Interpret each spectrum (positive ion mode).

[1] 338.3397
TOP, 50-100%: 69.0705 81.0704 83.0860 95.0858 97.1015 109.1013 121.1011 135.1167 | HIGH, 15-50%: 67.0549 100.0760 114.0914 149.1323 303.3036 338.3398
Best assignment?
Peaks explained: 97.1015 C7H13+, 69.0705 C5H9+. Composition C22H44NO+; not identified further. Class: Fatty Acyls. Possibly formed in the source. Estimated probability 1.00. RT = 13.6 min

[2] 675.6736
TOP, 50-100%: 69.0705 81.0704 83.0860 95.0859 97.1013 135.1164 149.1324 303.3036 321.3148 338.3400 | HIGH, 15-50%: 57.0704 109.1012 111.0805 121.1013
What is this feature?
Assigned ions: 338.3400 C22H44NO+, 303.3036 C22H39+, 69.0705 C5H9+. Composition C44H87N2O2+; not identified further. Estimated probability 0.99. RT = 13.7 min

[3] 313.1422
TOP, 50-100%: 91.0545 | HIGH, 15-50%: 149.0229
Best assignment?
Fragment formulas: 149.0229 C8H5O3+, 91.0545 C7H7+. [M+H]+ of C19H20O4: Benzyl butyl phthalate, CCCCOC(=O)c1ccccc1C(=O)OCc1ccccc1, or an isomer much like it. Class: Benzene and substituted derivatives. Estimated probability 0.98. RT = 13.8 min.
Chance of each structure for C19H20O4 [M+H]+: 48% Benzyl butyl phthalate, CCCCOC(=O)c1ccccc1C(=O)OCc1ccccc1; 52% not listed

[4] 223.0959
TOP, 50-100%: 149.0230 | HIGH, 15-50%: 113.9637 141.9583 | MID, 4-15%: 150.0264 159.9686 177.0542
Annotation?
Fragments: 177.0542 C10H9O3+, 149.0230 C8H5O3+. C12H14O4, seen as [M+H]+; assigned to Diethyl phthalate, CCOC(=O)c1ccccc1C(=O)OCC. Class: Benzene and substituted derivatives. Estimated probability 0.95. RT = 14.3 min.
Chance of each structure for C12H14O4 [M+H]+: 95% Diethyl phthalate, CCOC(=O)c1ccccc1C(=O)OCC; 5% not listed

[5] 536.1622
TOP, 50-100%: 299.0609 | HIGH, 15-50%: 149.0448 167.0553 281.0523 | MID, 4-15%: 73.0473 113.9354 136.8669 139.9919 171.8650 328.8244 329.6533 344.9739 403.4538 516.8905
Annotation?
Unassigned. RT = 14.6 min

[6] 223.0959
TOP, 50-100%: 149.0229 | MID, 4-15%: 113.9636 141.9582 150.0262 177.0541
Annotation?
Fragment formulas: 177.0541 C10H9O3+, 149.0229 C8H5O3+. C12H14O4, seen as [M+H]+; assigned to Diethyl phthalate, CCOC(=O)c1ccccc1C(=O)OCC. Class: Benzene and substituted derivatives. Estimated probability 0.95. RT = 14.7 min.
Chance of each structure for C12H14O4 [M+H]+: 95% Diethyl phthalate, CCOC(=O)c1ccccc1C(=O)OCC; 5% not listed

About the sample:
Listed for the study as a whole: Bacteria, Fungi
MS platform: Q Exactive Plus
Preparation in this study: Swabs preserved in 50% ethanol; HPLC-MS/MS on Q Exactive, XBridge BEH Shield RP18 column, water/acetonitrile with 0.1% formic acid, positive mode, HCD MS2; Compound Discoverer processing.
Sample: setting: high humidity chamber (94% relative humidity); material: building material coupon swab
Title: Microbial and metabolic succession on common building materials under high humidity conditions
Tags: metabolomics, built environment
